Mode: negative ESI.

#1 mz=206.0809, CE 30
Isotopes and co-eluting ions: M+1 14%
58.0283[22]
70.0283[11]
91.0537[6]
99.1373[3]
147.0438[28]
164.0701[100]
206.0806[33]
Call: Neutral formula C11H13NO3 ([M-H]-); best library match N-acetylphenylalanine, SMILES CC(=O)NC(Cc1ccccc1)C(=O)O. A positional isomer or stereoisomer could give the same spectrum. Belongs to Organic acids and derivatives > Carboxylic acids and derivatives. Observed at 154 s.
Peak assignments: 58.0283 C2H4NO- (loss of C9H8O2); 70.0283 C3H4NO- (loss of C8H8O2); 91.0537 C7H7- (loss of C4H5NO3); 147.0438 C9H7O2- (loss of C2H5NO); 164.0701 C9H10NO2- (loss of C2H2O); 206.0806 C11H12NO3- precursor

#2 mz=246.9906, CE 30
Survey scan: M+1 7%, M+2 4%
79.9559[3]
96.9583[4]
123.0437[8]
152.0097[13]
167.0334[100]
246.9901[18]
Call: Neutral formula C8H8O7S ([M-H]-); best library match vanillic acid sulfateacid lactone, SMILES c1c(C(=O)O)ccc(OS(=O)(=O)O)c1OC. Class: Benzenoids > Benzene and substituted derivatives. Observed at 166 s.
Peak assignments: 96.9583 HO4S- hydrogen sulfate; 123.0437 C7H7O2- (loss of CO5S); 152.0097 C7H4O4-•; 167.0334 C8H7O4- (loss of SO3); 246.9901 C8H7O7S- precursor

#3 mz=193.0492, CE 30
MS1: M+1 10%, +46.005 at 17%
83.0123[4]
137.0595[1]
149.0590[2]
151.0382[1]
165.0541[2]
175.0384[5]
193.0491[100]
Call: C10H9O4-; most likely C10H10O4 as [M-H]-. No structure assigned. Observed at 160 s.
Peak assignments: 83.0123 C4H3O2- (loss of C6H6O2); 137.0595 C8H9O2- (loss of C2O2); 149.0590 C9H9O2- (loss of CO2); 151.0382 C8H7O3- (loss of C2H2O); 165.0541 C9H9O3- (loss of CO); 175.0384 C10H7O3- (loss of H2O); 193.0491 C10H9O4- precursor

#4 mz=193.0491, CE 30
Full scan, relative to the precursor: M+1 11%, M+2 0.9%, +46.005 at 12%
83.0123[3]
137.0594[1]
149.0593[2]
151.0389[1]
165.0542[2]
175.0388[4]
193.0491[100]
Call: C10H9O4-; most likely C10H10O4 as [M-H]-. No structure assigned. Observed at 163 s.
Peak assignments: 83.0123 C4H3O2- (loss of C6H6O2); 137.0594 C8H9O2- (loss of C2O2); 149.0593 C9H9O2- (loss of CO2); 151.0389 C8H7O3- (loss of C2H2O); 165.0542 C9H9O3- (loss of CO); 175.0388 C10H7O3- (loss of H2O); 193.0491 C10H9O4- precursor

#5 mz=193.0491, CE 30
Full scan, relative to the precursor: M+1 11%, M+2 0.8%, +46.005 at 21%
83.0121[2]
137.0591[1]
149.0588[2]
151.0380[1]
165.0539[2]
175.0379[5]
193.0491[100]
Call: C10H9O4-; most likely C10H10O4 as [M-H]-. No structure assigned. Observed at 169 s.
Peak assignments: 83.0121 C4H3O2- (loss of C6H6O2); 137.0591 C8H9O2- (loss of C2O2); 149.0588 C9H9O2- (loss of CO2); 151.0380 C8H7O3- (loss of C2H2O); 165.0539 C9H9O3- (loss of CO); 175.0379 C10H7O3- (loss of H2O); 193.0491 C10H9O4- precursor

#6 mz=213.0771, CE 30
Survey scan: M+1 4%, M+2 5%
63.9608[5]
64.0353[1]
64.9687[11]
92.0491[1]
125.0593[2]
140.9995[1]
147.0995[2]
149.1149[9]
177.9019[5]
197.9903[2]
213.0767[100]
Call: No annotation. Observed at 159 s.

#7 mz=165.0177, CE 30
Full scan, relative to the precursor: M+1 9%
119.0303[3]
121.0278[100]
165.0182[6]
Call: C8H5O4-; most likely C8H6O4 as [M-H]-. No structure assigned. Observed at 175 s.
Peak assignments: 121.0278 C7H5O2- (loss of CO2); 165.0182 C8H5O4- precursor

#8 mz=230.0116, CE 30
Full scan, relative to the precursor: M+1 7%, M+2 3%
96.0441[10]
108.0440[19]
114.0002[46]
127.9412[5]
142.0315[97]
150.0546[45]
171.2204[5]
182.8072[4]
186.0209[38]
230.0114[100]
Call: C8H8NO5S-; most likely C8H9NO5S as [M-H]-. No structure assigned. Observed at 181 s.
Peak assignments: 96.0441 C5H6NO- (loss of C3H2O4S); 108.0440 C6H6NO- (loss of C2H2O4S); 114.0002 C4H4NOS- (loss of C4H4O4); 142.0315 C6H8NOS- (loss of C2O4); 150.0546 C8H8NO2- (loss of SO3); 186.0209 C7H8NO3S- (loss of CO2); 230.0114 C8H8NO5S- precursor
Possible structures for C8H9NO5S [M-H]- (probability): Paracetamol sulfate, CC(=O)Nc1ccc(OS(=O)(=O)O)cc1 (0.30); O=C(O)C1CSC2(C(=O)O)CCC(=O)N12 (0.04); something else (0.66)

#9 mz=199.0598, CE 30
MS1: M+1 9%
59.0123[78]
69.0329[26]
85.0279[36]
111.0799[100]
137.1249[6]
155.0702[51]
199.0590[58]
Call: Ion formula probably C9H11O5-. Observed at 155 s.
Peak assignments: 59.0123 C2H3O2- (loss of C7H8O3); 69.0329 C4H5O- (loss of C5H6O4); 85.0279 C4H5O2- (loss of C5H6O3); 111.0799 C7H11O- (loss of C2O4); 155.0702 C8H11O3- (loss of CO2); 199.0590 C9H11O5- precursor

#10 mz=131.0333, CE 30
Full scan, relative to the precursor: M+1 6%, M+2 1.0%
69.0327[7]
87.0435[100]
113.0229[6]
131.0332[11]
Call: The ion is C5H7O4-. Observed at 178 s.
Peak assignments: 69.0327 C4H5O- (loss of CH2O3); 87.0435 C4H7O2- (loss of CO2); 113.0229 C5H5O3- (loss of H2O); 131.0332 C5H7O4- precursor

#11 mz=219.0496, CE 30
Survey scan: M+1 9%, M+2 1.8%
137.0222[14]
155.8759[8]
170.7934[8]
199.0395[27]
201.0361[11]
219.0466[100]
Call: Unknown. Observed at 158 s.

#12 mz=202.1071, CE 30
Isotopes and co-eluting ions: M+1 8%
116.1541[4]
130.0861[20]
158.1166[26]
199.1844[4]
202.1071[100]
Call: C9H16NO4-; most likely C9H17NO4 as [M-H]-. No structure assigned. Class: Carboxylic acids and derivatives. Observed at 154 s.
Peak assignments: 130.0861 C6H12NO2- (loss of C3H4O2); 158.1166 C8H16NO2- (loss of CO2); 202.1071 C9H16NO4- precursor
Possible structures for C9H17NO4 [M-H]- (probability): N-Lactoyl-leucine (N-Lac-Leu), CC(C)CC(NC(=O)C(C)O)C(=O)O (0.12); 2-[(2-methoxyacetyl)amino]-3-methylpentanoic acid, CCC(C)C(NC(=O)COC)C(=O)O (0.05); something else (0.83)

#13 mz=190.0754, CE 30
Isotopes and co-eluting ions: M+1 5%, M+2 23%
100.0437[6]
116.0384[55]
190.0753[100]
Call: No annotation. Observed at 178 s.

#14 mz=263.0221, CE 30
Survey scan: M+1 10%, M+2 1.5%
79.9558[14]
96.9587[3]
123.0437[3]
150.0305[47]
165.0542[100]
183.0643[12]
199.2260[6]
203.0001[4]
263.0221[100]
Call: C9H11O7S-; most likely C9H12O7S as [M-H]-. No structure assigned. Observed at 180 s.
Peak assignments: 150.0305 C8H6O3-•; 165.0542 C9H9O3- (loss of H2O4S); 183.0643 C9H11O4- (loss of SO3); 203.0001 C7H7O5S- (loss of C2H4O2); 263.0221 C9H11O7S- precursor
Possible structures for C9H12O7S [M-H]- (probability): COc1cc(C(O)CO)ccc1OS(=O)(=O)O (0.43); 3-methoxy-4-hydroxyphenylglycol sulfate, COc1cc(C(CO)OS(=O)(=O)O)ccc1O (0.17); something else (0.40)

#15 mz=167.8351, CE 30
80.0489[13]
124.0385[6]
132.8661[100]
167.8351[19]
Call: No annotation. Observed at 152 s.

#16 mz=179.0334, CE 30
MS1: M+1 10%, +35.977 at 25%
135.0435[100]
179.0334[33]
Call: C9H7O4-; most likely C9H8O4 as [M-H]-. No structure assigned. Observed at 167 s.
Peak assignments: 135.0435 C8H7O2- (loss of CO2); 179.0334 C9H7O4- precursor
Possible structures for C9H8O4 [M-H]- (probability): Caffeic acid, O=C(O)C=Cc1ccc(O)c(O)c1 (0.34); COC(=O)c1ccc(C(=O)O)cc1 (0.06); 2,3-Dihydroxycinnamic acid, O=C(O)C=Cc1cccc(O)c1O (0.06); something else (0.54)

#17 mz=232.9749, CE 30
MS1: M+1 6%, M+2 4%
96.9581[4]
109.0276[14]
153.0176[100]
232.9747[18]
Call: C7H5O7S-; most likely C7H6O7S as [M-H]-. No structure assigned. Class: Organic sulfuric acids and derivatives. Observed at 166 s.
Peak assignments: 96.9581 HO4S- (loss of C7H4O3); 109.0276 C6H5O2- (loss of CO5S); 153.0176 C7H5O4- (loss of SO3); 232.9747 C7H5O7S- precursor
Possible structures for C7H6O7S [M-H]- (probability): 3,5-Dihydroxybenzoic acid sulfate, O=C(O)c1cc(O)cc(OS(=O)(=O)O)c1 (0.37); 4-Hydroxy-3-(sulfooxy)benzoic acid, O=C(O)c1ccc(O)c(OS(=O)(=O)O)c1 (0.05); O=C(O)c1ccc(OS(=O)(=O)O)c(O)c1 (0.04); something else (0.54)

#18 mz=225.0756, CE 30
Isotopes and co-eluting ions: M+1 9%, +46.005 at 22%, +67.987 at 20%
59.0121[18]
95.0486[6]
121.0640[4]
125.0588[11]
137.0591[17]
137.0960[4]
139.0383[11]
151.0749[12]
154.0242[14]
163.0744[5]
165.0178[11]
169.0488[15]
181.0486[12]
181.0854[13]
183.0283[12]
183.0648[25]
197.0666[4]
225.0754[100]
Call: C11H13O5-; most likely C11H14O5 as [M-H]-. No structure assigned. Observed at 179 s.
Peak assignments: 59.0121 C2H3O2- (loss of C9H10O3); 95.0486 C6H7O- (loss of C5H6O4); 121.0640 C8H9O- (loss of C3H4O4); 125.0588 C7H9O2- (loss of C4H4O3); 137.0591 C8H9O2- (loss of C3H4O3); 137.0960 C9H13O- (loss of C2O4); 139.0383 C7H7O3- (loss of C4H6O2); 151.0749 C9H11O2- (loss of C2H2O3); 163.0744 C10H11O2- (loss of CH2O3); 165.0178 C8H5O4- (loss of C3H8O); 169.0488 C8H9O4- (loss of C3H4O); 181.0486 C9H9O4- (loss of C2H4O); 181.0854 C10H13O3- (loss of CO2); 183.0283 C8H7O5- (loss of C3H6); 183.0648 C9H11O4- (loss of C2H2O); 225.0754 C11H13O5- precursor

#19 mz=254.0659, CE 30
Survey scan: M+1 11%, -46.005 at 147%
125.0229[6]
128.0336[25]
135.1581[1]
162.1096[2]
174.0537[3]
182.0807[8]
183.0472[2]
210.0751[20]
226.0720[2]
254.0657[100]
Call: The ion is C11H12NO6-. Class: Carboxylic acids and derivatives. Observed at 177 s.
Peak assignments: 125.0229 C6H5O3- (loss of C5H7NO3); 128.0336 C5H6NO3- (loss of C6H6O3); 174.0537 C10H8NO2- (loss of CH4O4); 182.0807 C9H12NO3- (loss of C2O3); 210.0751 C10H12NO4- (loss of CO2); 254.0657 C11H12NO6- precursor

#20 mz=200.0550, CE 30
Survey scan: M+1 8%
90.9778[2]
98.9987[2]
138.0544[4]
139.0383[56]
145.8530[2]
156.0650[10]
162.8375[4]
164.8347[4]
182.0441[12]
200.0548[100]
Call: C8H10NO5-; most likely C8H11NO5 as [M-H]-. No structure assigned. Observed at 172 s.
Peak assignments: 138.0544 C7H8NO2- (loss of CH2O3); 139.0383 C7H7O3- (loss of CH3NO2); 156.0650 C7H10NO3- (loss of CO2); 182.0441 C8H8NO4- (loss of H2O); 200.0548 C8H10NO5- precursor

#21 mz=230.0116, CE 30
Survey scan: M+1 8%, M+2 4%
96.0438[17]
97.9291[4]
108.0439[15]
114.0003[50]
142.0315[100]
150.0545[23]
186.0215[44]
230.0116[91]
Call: C8H8NO5S-; most likely C8H9NO5S as [M-H]-. No structure assigned. Observed at 174 s.
Peak assignments: 96.0438 C5H6NO- (loss of C3H2O4S); 108.0439 C6H6NO- (loss of C2H2O4S); 114.0003 C4H4NOS- (loss of C4H4O4); 142.0315 C6H8NOS- (loss of C2O4); 150.0545 C8H8NO2- (loss of SO3); 186.0215 C7H8NO3S- (loss of CO2); 230.0116 C8H8NO5S- precursor
Possible structures for C8H9NO5S [M-H]- (probability): Paracetamol sulfate, CC(=O)Nc1ccc(OS(=O)(=O)O)cc1 (0.30); O=C(O)C1CSC2(C(=O)O)CCC(=O)N12 (0.04); something else (0.66)

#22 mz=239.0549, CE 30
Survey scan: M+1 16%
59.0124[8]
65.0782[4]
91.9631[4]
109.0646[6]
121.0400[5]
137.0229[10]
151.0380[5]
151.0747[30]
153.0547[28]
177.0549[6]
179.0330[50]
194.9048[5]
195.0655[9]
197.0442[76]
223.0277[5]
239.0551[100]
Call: The ion is C11H11O6-. Observed at 152 s.
Peak assignments: 59.0124 C2H3O2- (loss of C9H8O4); 109.0646 C7H9O- (loss of C4H2O5); 137.0229 C7H5O3- (loss of C4H6O3); 151.0380 C8H7O3- (loss of C3H4O3); 151.0747 C9H11O2- (loss of C2O4); 153.0547 C8H9O3- (loss of C3H2O3); 177.0549 C10H9O3- (loss of CH2O3); 179.0330 C9H7O4- (loss of C2H4O2); 195.0655 C10H11O4- (loss of CO2); 197.0442 C9H9O5- (loss of C2H2O); 239.0551 C11H11O6- precursor

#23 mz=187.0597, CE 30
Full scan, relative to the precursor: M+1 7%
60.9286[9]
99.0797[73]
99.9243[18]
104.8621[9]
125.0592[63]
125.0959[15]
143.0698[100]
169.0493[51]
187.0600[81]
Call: C8H11O5-; most likely C8H12O5 as [M-H]-. No structure assigned. Observed at 166 s.
Peak assignments: 99.0797 C6H11O- (loss of C2O4); 125.0592 C7H9O2- (loss of CH2O3); 143.0698 C7H11O3- (loss of CO2); 169.0493 C8H9O4- (loss of H2O); 187.0600 C8H11O5- precursor

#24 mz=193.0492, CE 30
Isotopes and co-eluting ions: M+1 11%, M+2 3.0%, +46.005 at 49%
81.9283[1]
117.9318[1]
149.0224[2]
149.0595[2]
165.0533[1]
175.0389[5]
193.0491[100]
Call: C10H9O4-; most likely C10H10O4 as [M-H]-. No structure assigned. Observed at 173 s.
Peak assignments: 149.0224 C8H5O3- (loss of C2H4O); 149.0595 C9H9O2- (loss of CO2); 165.0533 C9H9O3- (loss of CO); 175.0389 C10H7O3- (loss of H2O); 193.0491 C10H9O4- precursor
Possible structures for C10H10O4 [M-H]- (probability): 6-Hydroxymellein, CC1Cc2cc(O)cc(O)c2C(=O)O1 (0.23); O=C1c2c(O)cccc2C(O)CC1O (0.15); 4,8-dihydroxy-2,3,6,7-tetrahydronaphthalene-1,5-dione, O=C1CCC(O)=C2C(=O)CCC(O)=C12 (0.06); something else (0.56)

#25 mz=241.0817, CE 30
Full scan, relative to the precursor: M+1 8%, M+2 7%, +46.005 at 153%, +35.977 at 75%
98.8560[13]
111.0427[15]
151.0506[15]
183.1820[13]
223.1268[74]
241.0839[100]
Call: Not annotated. Observed at 170 s.

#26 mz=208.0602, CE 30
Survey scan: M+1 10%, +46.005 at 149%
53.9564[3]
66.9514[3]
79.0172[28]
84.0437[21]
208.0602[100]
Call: The ion is C10H10NO4-. Another ion of the same compound would help confirm this. Observed at 180 s.
Peak assignments: 79.0172 C5H3O- (loss of C5H7NO3); 84.0437 C4H6NO- (loss of C6H4O3); 208.0602 C10H10NO4- precursor

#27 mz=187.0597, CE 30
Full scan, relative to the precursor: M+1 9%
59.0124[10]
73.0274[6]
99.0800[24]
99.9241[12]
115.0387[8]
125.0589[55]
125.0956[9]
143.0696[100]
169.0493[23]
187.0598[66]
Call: C8H11O5-; most likely C8H12O5 as [M-H]-. No structure assigned. Observed at 163 s.
Peak assignments: 59.0124 C2H3O2- (loss of C6H8O3); 99.0800 C6H11O- (loss of C2O4); 115.0387 C5H7O3- (loss of C3H4O2); 125.0589 C7H9O2- (loss of CH2O3); 143.0696 C7H11O3- (loss of CO2); 169.0493 C8H9O4- (loss of H2O); 187.0598 C8H11O5- precursor

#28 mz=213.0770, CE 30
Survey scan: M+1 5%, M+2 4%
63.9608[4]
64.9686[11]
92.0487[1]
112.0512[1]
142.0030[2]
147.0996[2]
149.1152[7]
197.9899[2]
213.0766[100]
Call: No annotation. Observed at 166 s.

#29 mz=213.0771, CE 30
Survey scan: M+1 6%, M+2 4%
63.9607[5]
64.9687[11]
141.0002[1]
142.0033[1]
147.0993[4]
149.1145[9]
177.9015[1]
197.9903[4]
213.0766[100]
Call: Unassigned. Observed at 173 s.

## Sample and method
Organism: Homo sapiens
Mass spectrometer: Thermo Q Exactive Plus Orbitrap
This injection: material: jejunum lumen supernatant; time: time point 16; method: HILIC, negative mode; factor: Time point 16
Dataset: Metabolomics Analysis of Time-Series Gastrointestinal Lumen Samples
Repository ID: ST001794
